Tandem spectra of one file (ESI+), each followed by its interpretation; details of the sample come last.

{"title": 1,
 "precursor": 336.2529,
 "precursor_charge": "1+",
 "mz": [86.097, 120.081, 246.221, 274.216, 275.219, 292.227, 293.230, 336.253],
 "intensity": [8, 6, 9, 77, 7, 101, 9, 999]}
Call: Ion formula C20H34NO3+; adduct and structure open. RT 4.0 min.
Peak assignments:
- 336.253 C20H34NO3+ (precursor)
- 292.227 C18H30NO2+ loss of C2H4O
- 274.216 C18H28NO+ loss of C2H6O2
- 246.221 C17H28N+ loss of C3H6O3
- 120.081 C8H10N+
- 86.097 C5H12N+

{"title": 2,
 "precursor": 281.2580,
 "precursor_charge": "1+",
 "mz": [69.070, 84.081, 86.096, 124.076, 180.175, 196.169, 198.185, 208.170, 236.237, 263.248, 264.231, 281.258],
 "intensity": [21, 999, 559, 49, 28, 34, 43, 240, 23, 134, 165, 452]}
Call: Ion formula C17H33N2O+; adduct and structure open. RT 4.5 min.
Peak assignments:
- 281.258 C17H33N2O+ (precursor)
- 264.231 C17H30NO+ loss of NH3
- 263.248 C17H31N2+ loss of H2O
- 208.170 C13H22NO+ loss of C4H11N
- 198.185 C12H24NO+ loss of C5H9N
- 124.076 C7H10NO+ loss of C10H23N
- 86.096 C5H12N+ loss of C12H21NO
- 84.081 C5H10N+ loss of C12H23NO

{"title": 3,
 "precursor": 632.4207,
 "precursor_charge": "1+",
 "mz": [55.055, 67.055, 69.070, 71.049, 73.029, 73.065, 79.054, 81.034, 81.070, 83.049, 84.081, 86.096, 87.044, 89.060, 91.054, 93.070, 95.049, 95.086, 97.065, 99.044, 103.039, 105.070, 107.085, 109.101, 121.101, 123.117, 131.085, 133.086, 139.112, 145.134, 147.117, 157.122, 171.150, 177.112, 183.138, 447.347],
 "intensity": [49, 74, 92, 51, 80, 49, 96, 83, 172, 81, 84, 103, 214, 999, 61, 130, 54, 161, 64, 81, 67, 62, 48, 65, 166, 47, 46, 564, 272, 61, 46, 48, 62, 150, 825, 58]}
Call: C29H62NO13+; most likely C29H58O13 as [M+NH4]+. No structure assigned. RT 4.3 min.
Peak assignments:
- 183.138 C11H19O2+
- 177.112 C8H17O4+
- 157.122 C9H17O2+
- 147.117 C11H15+
- 139.112 C9H15O+
- 131.085 C10H11+
- 123.117 C9H15+
- 109.101 C8H13+
- 107.085 C8H11+
- 105.070 C8H9+
- 103.039 C4H7O3+
- 99.044 C5H7O2+
- 97.065 C6H9O+
- 95.086 C7H11+
- 95.049 C6H7O+
- 93.070 C7H9+
- 91.054 C7H7+
- 89.060 C4H9O2+
- 87.044 C4H7O2+
- 83.049 C5H7O+
- 81.070 C6H9+
- 81.034 C5H5O+
- 79.054 C6H7+
- 73.065 C4H9O+
- 73.029 C3H5O2+
- 71.049 C4H7O+
- 69.070 C5H9+
- 67.055 C5H7+
- 55.055 C4H7+

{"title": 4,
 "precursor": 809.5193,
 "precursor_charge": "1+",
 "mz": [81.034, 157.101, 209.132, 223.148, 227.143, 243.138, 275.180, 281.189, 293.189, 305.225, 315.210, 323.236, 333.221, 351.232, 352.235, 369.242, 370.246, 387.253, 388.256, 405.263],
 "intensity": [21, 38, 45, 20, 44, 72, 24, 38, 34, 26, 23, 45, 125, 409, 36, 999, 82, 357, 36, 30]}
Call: Ion formula C48H73O10+; adduct and structure open. Likely class: Steroids and steroid derivatives. RT 4.6 min.
Peak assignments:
- 387.253 C24H35O4+
- 369.242 C24H33O3+
- 351.232 C24H31O2+
- 333.221 C24H29O+
- 323.236 C23H31O+
- 243.138 C16H19O2+
- 227.143 C16H19O+
- 209.132 C16H17+

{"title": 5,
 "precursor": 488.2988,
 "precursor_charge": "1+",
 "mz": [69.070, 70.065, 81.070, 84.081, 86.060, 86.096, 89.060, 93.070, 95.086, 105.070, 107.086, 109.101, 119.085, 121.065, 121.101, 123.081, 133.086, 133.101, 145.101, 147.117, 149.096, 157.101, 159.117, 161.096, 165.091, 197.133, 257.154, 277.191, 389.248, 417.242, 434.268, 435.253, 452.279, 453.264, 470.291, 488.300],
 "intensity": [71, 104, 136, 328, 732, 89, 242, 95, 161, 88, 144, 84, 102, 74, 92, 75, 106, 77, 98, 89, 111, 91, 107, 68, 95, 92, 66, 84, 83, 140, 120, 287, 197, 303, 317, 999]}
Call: Tentative composition C28H42NO6+. RT 4.4 min.
Peak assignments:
- 488.300 C28H42NO6+ (precursor)
- 470.291 C28H40NO5+ loss of H2O
- 453.264 C28H37O5+ loss of H2O + NH3
- 452.279 C28H38NO4+ loss of 2 H2O
- 435.253 C28H35O4+ loss of 2 H2O + NH3
- 434.268 C28H36NO3+ loss of 3 H2O
- 417.242 C28H33O3+ loss of H9NO3
- 389.248 C27H33O2+ loss of CH9NO4
- 257.154 C17H21O2+
- 197.133 C15H17+
- 165.091 C10H13O2+
- 161.096 C11H13O+
- 159.117 C12H15+
- 157.101 C12H13+
- 149.096 C10H13O+
- 147.117 C11H15+
- 145.101 C11H13+
- 123.081 C8H11O+
- 121.065 C8H9O+
- 119.085 C9H11+
- 109.101 C8H13+
- 107.086 C8H11+
- 105.070 C8H9+
- 95.086 C7H11+
- 93.070 C7H9+
- 86.096 C5H12N+
- 86.060 C4H8NO+
- 84.081 C5H10N+
- 81.070 C6H9+
- 70.065 C4H8N+
- 69.070 C5H9+

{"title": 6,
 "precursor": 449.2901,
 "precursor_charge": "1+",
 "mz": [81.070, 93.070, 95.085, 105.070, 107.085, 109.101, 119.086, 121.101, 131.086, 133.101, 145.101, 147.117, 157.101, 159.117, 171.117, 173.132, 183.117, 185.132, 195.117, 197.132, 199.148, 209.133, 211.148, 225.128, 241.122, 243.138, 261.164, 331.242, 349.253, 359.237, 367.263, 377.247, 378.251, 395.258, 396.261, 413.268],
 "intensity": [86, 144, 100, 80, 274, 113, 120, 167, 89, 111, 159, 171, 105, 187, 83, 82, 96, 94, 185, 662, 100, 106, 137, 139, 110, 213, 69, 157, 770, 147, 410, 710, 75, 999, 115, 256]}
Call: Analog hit: 3a-7,12-diketo-cholanic-acid | CC(CCC(=O)O)C1CCC2C3C(=O)CC4CC(O)CCC4(C)C3CC(=O)C12C | [M+H]+ | delta +44.0262 | +C2H4O. Formula C26H40O6, [M+H]+. The formula is firmer than the structure. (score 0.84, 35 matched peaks). RT 4.2 min.
Peak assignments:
- 413.268 C26H37O4+ loss of 2 H2O
- 395.258 C26H35O3+ loss of 3 H2O
- 377.247 C26H33O2+ loss of H8O4
- 367.263 C25H35O2+ loss of CH6O4
- 349.253 C25H33O+ loss of CH8O5
- 243.138 C16H19O2+
- 241.122 C16H17O2+
- 225.128 C16H17O+
- 211.148 C16H19+
- 209.133 C16H17+
- 199.148 C15H19+
- 197.132 C15H17+
- 195.117 C15H15+
- 185.132 C14H17+
- 183.117 C14H15+
- 171.117 C13H15+
- 159.117 C12H15+
- 157.101 C12H13+
- 147.117 C11H15+
- 145.101 C11H13+
- 131.086 C10H11+
- 119.086 C9H11+
- 109.101 C8H13+
- 107.085 C8H11+
- 105.070 C8H9+
- 95.085 C7H11+
- 93.070 C7H9+

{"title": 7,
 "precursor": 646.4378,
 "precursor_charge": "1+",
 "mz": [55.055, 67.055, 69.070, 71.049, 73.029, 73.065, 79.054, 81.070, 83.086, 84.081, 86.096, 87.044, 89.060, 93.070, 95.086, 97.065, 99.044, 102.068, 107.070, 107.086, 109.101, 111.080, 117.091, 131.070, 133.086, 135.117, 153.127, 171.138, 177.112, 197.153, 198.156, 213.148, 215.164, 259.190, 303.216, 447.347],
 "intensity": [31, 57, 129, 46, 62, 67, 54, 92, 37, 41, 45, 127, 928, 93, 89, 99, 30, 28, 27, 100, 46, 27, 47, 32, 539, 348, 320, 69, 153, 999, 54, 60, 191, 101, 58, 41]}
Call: C30H64NO13+; most likely C30H60O13 as [M+NH4]+. No structure assigned. RT 4.6 min.
Chance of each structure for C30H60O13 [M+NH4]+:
- O=C(CCCCCCCCCO)OCCOCCOCCOCCOCCOCCOCCOCCOCCOCCO (in silico) 0.12
- something else 0.88
Peak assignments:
- 303.216 C16H31O5+
- 259.190 C14H27O4+
- 215.164 C12H23O3+
- 213.148 C12H21O3+
- 197.153 C12H21O2+
- 177.112 C8H17O4+
- 171.138 C10H19O2+
- 153.127 C10H17O+
- 135.117 C10H15+
- 117.091 C6H13O2+
- 109.101 C8H13+
- 107.086 C8H11+
- 97.065 C6H9O+
- 95.086 C7H11+
- 93.070 C7H9+
- 89.060 C4H9O2+
- 87.044 C4H7O2+
- 81.070 C6H9+
- 79.054 C6H7+
- 73.065 C4H9O+
- 73.029 C3H5O2+
- 71.049 C4H7O+
- 69.070 C5H9+
- 67.055 C5H7+

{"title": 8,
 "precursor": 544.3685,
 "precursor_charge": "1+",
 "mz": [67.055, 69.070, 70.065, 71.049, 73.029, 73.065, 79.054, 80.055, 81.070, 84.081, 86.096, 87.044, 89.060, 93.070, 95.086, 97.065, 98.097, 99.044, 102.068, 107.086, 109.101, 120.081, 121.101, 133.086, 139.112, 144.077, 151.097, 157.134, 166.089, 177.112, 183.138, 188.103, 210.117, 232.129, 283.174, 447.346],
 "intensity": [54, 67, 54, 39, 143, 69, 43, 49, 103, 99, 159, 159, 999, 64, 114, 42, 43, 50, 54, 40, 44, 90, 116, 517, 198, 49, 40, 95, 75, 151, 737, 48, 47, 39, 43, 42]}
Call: C25H54NO11+; most likely C25H50O11 as [M+NH4]+. No structure assigned. RT 4.2 min.
Peak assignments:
- 283.174 C12H27O7+
- 183.138 C11H19O2+
- 177.112 C8H17O4+
- 151.097 C6H15O4+
- 139.112 C9H15O+
- 109.101 C8H13+
- 107.086 C8H11+
- 99.044 C5H7O2+
- 97.065 C6H9O+
- 95.086 C7H11+
- 93.070 C7H9+
- 89.060 C4H9O2+
- 87.044 C4H7O2+
- 81.070 C6H9+
- 79.054 C6H7+
- 73.065 C4H9O+
- 73.029 C3H5O2+
- 69.070 C5H9+
- 67.055 C5H7+

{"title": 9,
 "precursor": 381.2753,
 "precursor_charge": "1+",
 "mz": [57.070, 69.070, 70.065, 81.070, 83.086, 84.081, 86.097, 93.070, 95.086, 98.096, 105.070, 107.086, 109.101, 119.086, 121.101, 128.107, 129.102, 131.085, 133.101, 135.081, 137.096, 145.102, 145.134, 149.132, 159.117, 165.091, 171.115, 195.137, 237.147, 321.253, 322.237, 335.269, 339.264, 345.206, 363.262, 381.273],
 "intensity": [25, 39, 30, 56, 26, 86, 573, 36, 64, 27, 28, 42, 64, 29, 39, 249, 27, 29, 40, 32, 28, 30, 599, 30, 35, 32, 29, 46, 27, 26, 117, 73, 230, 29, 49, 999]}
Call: C21H37N2O4+ fits the precursor and fragments; [M+H]+ of C21H36N2O4. Structure not assigned. RT 4.4 min.
Peak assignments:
- 381.273 C21H37N2O4+ (precursor)
- 339.264 C19H35N2O3+ loss of C2H2O
- 335.269 C20H35N2O2+ loss of CH2O2
- 322.237 C19H32NO3+ loss of C2H5NO
- 321.253 C19H33N2O2+ loss of C2H4O2
- 237.147 C14H21O3+ loss of C7H16N2O
- 195.137 C12H19O2+ loss of C9H18N2O2
- 165.091 C10H13O2+
- 159.117 C12H15+
- 149.132 C11H17+
- 145.134 C7H17N2O+
- 145.102 C11H13+
- 137.096 C9H13O+
- 135.081 C9H11O+
- 131.085 C10H11+
- 129.102 C6H13N2O+
- 128.107 C7H14NO+
- 119.086 C9H11+
- 109.101 C8H13+
- 107.086 C8H11+
- 105.070 C8H9+
- 98.096 C6H12N+
- 95.086 C7H11+
- 93.070 C7H9+
- 86.097 C5H12N+
- 84.081 C5H10N+
- 83.086 C6H11+
- 81.070 C6H9+
- 70.065 C4H8N+
- 69.070 C5H9+
- 57.070 C4H9+

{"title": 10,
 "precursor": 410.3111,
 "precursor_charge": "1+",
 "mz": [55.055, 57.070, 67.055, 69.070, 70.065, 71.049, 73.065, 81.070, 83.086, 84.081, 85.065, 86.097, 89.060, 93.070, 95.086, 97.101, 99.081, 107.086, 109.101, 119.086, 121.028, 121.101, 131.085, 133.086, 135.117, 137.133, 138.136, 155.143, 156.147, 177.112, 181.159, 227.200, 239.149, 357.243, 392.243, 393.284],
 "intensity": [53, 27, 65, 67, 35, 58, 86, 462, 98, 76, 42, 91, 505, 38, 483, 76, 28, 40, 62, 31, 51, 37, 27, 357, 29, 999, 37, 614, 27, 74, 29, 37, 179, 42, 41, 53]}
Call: C20H44NO7+; most likely C20H40O7 as [M+NH4]+. No structure assigned. RT 4.5 min.
Peak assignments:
- 393.284 C20H41O7+ loss of NH3
- 239.149 C10H23O6+ loss of C10H21NO
- 177.112 C8H17O4+
- 155.143 C10H19O+
- 137.133 C10H17+
- 121.028 C7H5O2+
- 109.101 C8H13+
- 97.101 C7H13+
- 95.086 C7H11+
- 89.060 C4H9O2+
- 85.065 C5H9O+
- 83.086 C6H11+
- 81.070 C6H9+
- 73.065 C4H9O+
- 71.049 C4H7O+
- 69.070 C5H9+
- 67.055 C5H7+
- 55.055 C4H7+

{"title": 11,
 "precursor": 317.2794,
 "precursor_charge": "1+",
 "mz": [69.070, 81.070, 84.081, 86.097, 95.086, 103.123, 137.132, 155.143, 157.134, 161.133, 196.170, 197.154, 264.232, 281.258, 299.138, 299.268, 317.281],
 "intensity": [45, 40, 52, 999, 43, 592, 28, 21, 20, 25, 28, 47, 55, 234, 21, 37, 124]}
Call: C17H37N2O3+; most likely C17H36N2O3 as [M+H]+. No structure assigned. RT 4.1 min.
Peak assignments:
- 317.281 C17H37N2O3+ (precursor)
- 281.258 C17H33N2O+ loss of 2 H2O
- 264.232 C17H30NO+ loss of 2 H2O + NH3
- 103.123 C5H15N2+
- 95.086 C7H11+
- 86.097 C5H12N+
- 84.081 C5H10N+
- 81.070 C6H9+
- 69.070 C5H9+

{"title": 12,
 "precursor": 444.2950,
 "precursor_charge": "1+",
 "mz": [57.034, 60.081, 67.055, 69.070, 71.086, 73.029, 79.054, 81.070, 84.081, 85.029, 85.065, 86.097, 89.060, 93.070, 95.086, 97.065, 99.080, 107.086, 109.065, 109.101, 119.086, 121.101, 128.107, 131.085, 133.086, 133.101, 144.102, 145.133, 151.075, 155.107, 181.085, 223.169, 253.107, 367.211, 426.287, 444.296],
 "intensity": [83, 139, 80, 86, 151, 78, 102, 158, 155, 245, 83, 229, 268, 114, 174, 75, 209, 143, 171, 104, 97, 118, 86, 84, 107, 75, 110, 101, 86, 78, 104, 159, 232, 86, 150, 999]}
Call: Tentative composition C23H42NO7+. RT 4.0 min.
Peak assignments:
- 444.296 C23H42NO7+ (precursor)
- 426.287 C23H40NO6+ loss of H2O
- 367.211 C20H31O6+ loss of C3H11NO
- 223.169 C14H23O2+
- 181.085 C10H13O3+
- 155.107 C9H15O2+
- 151.075 C9H11O2+
- 144.102 C7H14NO2+
- 131.085 C10H11+
- 128.107 C7H14NO+
- 119.086 C9H11+
- 109.101 C8H13+
- 109.065 C7H9O+
- 107.086 C8H11+
- 99.080 C6H11O+
- 97.065 C6H9O+
- 95.086 C7H11+
- 93.070 C7H9+
- 89.060 C4H9O2+
- 86.097 C5H12N+
- 85.065 C5H9O+
- 85.029 C4H5O2+
- 84.081 C5H10N+
- 81.070 C6H9+
- 79.054 C6H7+
- 73.029 C3H5O2+
- 71.086 C5H11+
- 69.070 C5H9+
- 67.055 C5H7+
- 60.081 C3H10N+
- 57.034 C3H5O+

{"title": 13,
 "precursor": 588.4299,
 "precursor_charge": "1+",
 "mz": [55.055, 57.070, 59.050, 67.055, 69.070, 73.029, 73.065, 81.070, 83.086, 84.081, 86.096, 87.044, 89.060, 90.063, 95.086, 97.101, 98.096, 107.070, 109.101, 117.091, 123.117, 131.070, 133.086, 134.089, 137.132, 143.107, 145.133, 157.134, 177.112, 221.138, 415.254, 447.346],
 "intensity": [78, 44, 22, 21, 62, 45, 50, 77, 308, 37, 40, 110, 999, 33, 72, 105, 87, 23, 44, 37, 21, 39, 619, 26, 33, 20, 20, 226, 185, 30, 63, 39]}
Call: C28H62NO11+; most likely C28H58O11 as [M+NH4]+. No structure assigned. RT 4.6 min.
Chance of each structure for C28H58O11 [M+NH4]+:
- CCCCCCCCC(O)COCCOCCOCCOCCOCCOCCOCCOCCOCCO 0.25
- OCCCCCCCCCCOCCOCCOCCOCCOCCOCCOCCOCCOCCO (in silico) 0.09
- something else 0.66
Peak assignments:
- 415.254 C18H39O10+ loss of C10H23NO
- 177.112 C8H17O4+
- 109.101 C8H13+
- 97.101 C7H13+
- 95.086 C7H11+
- 89.060 C4H9O2+
- 87.044 C4H7O2+
- 83.086 C6H11+
- 81.070 C6H9+
- 73.065 C4H9O+
- 73.029 C3H5O2+
- 69.070 C5H9+
- 57.070 C4H9+
- 55.055 C4H7+

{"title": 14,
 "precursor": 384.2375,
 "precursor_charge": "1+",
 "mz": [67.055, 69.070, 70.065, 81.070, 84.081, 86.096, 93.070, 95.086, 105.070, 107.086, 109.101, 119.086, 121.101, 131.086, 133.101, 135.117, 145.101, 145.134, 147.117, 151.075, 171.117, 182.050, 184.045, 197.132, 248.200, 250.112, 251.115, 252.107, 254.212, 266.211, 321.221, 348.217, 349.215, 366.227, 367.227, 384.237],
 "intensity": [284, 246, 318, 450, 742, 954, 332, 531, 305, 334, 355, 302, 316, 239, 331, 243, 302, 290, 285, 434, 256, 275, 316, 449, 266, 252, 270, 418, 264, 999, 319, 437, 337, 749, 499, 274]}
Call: Tentative composition C20H34NO6+. RT 4.3 min.
Peak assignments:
- 384.237 C20H34NO6+ (precursor)
- 366.227 C20H32NO5+ loss of H2O
- 348.217 C20H30NO4+ loss of 2 H2O
- 266.211 C16H28NO2+ loss of C4H6O4
- 254.212 C15H28NO2+ loss of C5H6O4
- 251.115 C13H17NO4+•
- 248.200 C16H26NO+ loss of C4H8O5
- 197.132 C15H17+ loss of C5H17NO6
- 171.117 C13H15+
- 151.075 C9H11O2+
- 147.117 C11H15+
- 145.101 C11H13+
- 135.117 C10H15+
- 131.086 C10H11+
- 119.086 C9H11+
- 109.101 C8H13+
- 107.086 C8H11+
- 105.070 C8H9+
- 95.086 C7H11+
- 93.070 C7H9+
- 86.096 C5H12N+
- 84.081 C5H10N+
- 81.070 C6H9+
- 70.065 C4H8N+
- 69.070 C5H9+
- 67.055 C5H7+

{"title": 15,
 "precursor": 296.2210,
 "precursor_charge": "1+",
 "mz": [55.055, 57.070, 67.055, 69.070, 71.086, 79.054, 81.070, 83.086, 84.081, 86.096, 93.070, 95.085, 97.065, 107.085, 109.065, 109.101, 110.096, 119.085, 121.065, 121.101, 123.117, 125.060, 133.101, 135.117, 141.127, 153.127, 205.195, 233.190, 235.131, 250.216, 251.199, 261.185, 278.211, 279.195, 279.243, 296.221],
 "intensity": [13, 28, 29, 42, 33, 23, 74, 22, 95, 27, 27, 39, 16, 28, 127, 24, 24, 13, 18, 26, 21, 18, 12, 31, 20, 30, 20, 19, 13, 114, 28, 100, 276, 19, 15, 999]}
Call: Ion formula C17H30NO3+; adduct and structure open. RT 4.6 min.
Peak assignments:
- 296.221 C17H30NO3+ (precursor)
- 279.195 C17H27O3+ loss of NH3
- 278.211 C17H28NO2+ loss of H2O
- 261.185 C17H25O2+ loss of H2O + NH3
- 250.216 C16H28NO+ loss of CH2O2
- 233.190 C16H25O+ loss of CH5NO2
- 205.195 C15H25+ loss of C2H5NO3
- 153.127 C10H17O+ loss of C7H13NO2
- 141.127 C9H17O+ loss of C8H13NO2
- 135.117 C10H15+ loss of C7H15NO3
- 125.060 C7H9O2+ loss of C10H21NO
- 123.117 C9H15+ loss of C8H15NO3
- 121.065 C8H9O+ loss of C9H21NO2
- 119.085 C9H11+ loss of C8H19NO3
- 110.096 C7H12N+ loss of C10H18O3
- 109.101 C8H13+ loss of C9H17NO3
- 109.065 C7H9O+ loss of C10H21NO2
- 107.085 C8H11+ loss of C9H19NO3
- 97.065 C6H9O+ loss of C11H21NO2
- 95.085 C7H11+
- 93.070 C7H9+
- 86.096 C5H12N+
- 84.081 C5H10N+
- 83.086 C6H11+
- 81.070 C6H9+
- 79.054 C6H7+
- 71.086 C5H11+
- 69.070 C5H9+
- 67.055 C5H7+
- 57.070 C4H9+
- 55.055 C4H7+

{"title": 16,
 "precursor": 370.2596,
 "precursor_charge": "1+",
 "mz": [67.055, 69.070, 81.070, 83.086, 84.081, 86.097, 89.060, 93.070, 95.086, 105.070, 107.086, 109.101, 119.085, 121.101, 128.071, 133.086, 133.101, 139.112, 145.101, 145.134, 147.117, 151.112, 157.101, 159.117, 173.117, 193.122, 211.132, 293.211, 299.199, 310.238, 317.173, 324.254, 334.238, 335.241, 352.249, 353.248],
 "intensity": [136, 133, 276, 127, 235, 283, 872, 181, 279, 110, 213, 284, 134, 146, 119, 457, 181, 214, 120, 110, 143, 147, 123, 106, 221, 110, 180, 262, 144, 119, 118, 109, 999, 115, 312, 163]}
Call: Ion formula C20H36NO5+; adduct and structure open. RT 4.4 min.
Chance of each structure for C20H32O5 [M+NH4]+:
- Thromboxane A2, CCCCCC(O)C=CC1OC2CC(O2)C1CC=CCCCC(=O)O 0.12
- something else 0.88
Peak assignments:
- 352.249 C20H34NO4+ loss of H2O
- 334.238 C20H32NO3+ loss of 2 H2O
- 324.254 C19H34NO3+ loss of CH2O2
- 310.238 C18H32NO3+ loss of C2H4O2
- 299.199 C20H27O2+ loss of H9NO3
- 293.211 C18H29O3+ loss of C2H7NO2
- 211.132 C12H19O3+ loss of C8H17NO2
- 193.122 C12H17O2+ loss of C8H19NO3
- 173.117 C9H17O3+ loss of C11H19NO2
- 159.117 C12H15+
- 157.101 C12H13+
- 151.112 C10H15O+
- 147.117 C11H15+
- 145.101 C11H13+
- 139.112 C9H15O+
- 128.071 C6H10NO2+
- 119.085 C9H11+
- 109.101 C8H13+
- 107.086 C8H11+
- 105.070 C8H9+
- 95.086 C7H11+
- 93.070 C7H9+
- 86.097 C5H12N+
- 84.081 C5H10N+
- 83.086 C6H11+
- 81.070 C6H9+
- 69.070 C5H9+
- 67.055 C5H7+

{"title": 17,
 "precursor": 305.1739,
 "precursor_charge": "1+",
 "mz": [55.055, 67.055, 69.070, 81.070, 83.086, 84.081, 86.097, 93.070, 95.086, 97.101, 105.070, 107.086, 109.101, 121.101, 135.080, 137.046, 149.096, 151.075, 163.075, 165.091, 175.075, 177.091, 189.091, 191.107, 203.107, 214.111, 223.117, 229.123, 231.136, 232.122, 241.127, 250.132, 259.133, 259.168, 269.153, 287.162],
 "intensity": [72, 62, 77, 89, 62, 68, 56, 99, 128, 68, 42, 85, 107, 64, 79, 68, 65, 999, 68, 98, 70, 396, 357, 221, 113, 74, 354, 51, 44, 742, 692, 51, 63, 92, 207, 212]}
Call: Ion formula C18H25O4+; adduct and structure open. RT 4.6 min.
Peak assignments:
- 269.153 C18H21O2+ loss of 2 H2O
- 259.168 C17H23O2+ loss of CH2O2
- 259.133 C16H19O3+ loss of C2H6O
- 229.123 C15H17O2+ loss of C3H8O2
- 203.107 C13H15O2+ loss of C5H10O2
- 191.107 C12H15O2+ loss of C6H10O2
- 189.091 C12H13O2+ loss of C6H12O2
- 177.091 C11H13O2+ loss of C7H12O2
- 175.075 C11H11O2+ loss of C7H14O2
- 165.091 C10H13O2+ loss of C8H12O2
- 163.075 C10H11O2+ loss of C8H14O2
- 151.075 C9H11O2+ loss of C9H14O2
- 149.096 C10H13O+ loss of C8H12O3
- 135.080 C9H11O+ loss of C9H14O3
- 109.101 C8H13+ loss of C10H12O4
- 107.086 C8H11+ loss of C10H14O4
- 105.070 C8H9+
- 97.101 C7H13+
- 95.086 C7H11+
- 93.070 C7H9+
- 83.086 C6H11+
- 81.070 C6H9+
- 69.070 C5H9+
- 67.055 C5H7+
- 55.055 C4H7+

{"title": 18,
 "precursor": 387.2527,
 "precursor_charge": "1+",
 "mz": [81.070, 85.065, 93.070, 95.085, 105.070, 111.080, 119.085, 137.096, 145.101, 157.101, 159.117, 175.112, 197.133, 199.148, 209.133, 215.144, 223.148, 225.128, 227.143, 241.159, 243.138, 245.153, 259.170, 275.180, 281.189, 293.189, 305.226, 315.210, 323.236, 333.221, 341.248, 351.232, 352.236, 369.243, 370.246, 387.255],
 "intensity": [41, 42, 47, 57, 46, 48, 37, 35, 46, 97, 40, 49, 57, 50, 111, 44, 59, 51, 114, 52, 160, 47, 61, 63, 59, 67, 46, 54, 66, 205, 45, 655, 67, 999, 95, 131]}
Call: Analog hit: Dehydrocholic acid | CC(CCC(=O)O)C1CCC2C3C(=O)CC4CC(=O)CCC4(C)C3CC(=O)C12C | [M+H-H2O]+ | delta +2.0157 | +H2. Ion formula C24H35O4+. Suggests two more hydrogens (a reduced form). The formula is firmer than the structure. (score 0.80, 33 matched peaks). RT 4.6 min.
Peak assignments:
- 387.255 C24H35O4+ (precursor)
- 369.243 C24H33O3+ loss of H2O
- 351.232 C24H31O2+ loss of 2 H2O
- 341.248 C23H33O2+ loss of CH2O2
- 333.221 C24H29O+ loss of 3 H2O
- 323.236 C23H31O+ loss of CH2O2 + H2O
- 305.226 C23H29+ loss of CH6O4
- 293.189 C21H25O+ loss of C3H10O3
- 275.180 C21H23+ loss of C3H12O4
- 259.170 C17H23O2+ loss of C7H12O2
- 245.153 C16H21O2+ loss of C8H14O2
- 243.138 C16H19O2+ loss of C8H16O2
- 241.159 C17H21O+ loss of C7H14O3
- 227.143 C16H19O+ loss of C8H16O3
- 225.128 C16H17O+ loss of C8H18O3
- 223.148 C17H19+ loss of C7H16O4
- 215.144 C15H19O+ loss of C9H16O3
- 209.133 C16H17+ loss of C8H18O4
- 199.148 C15H19+ loss of C9H16O4
- 197.133 C15H17+ loss of C9H18O4
- 175.112 C12H15O+
- 159.117 C12H15+
- 157.101 C12H13+
- 145.101 C11H13+
- 119.085 C9H11+
- 105.070 C8H9+
- 95.085 C7H11+
- 93.070 C7H9+

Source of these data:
Sample origin: Homo sapiens
Instrument: Q Exactive
Study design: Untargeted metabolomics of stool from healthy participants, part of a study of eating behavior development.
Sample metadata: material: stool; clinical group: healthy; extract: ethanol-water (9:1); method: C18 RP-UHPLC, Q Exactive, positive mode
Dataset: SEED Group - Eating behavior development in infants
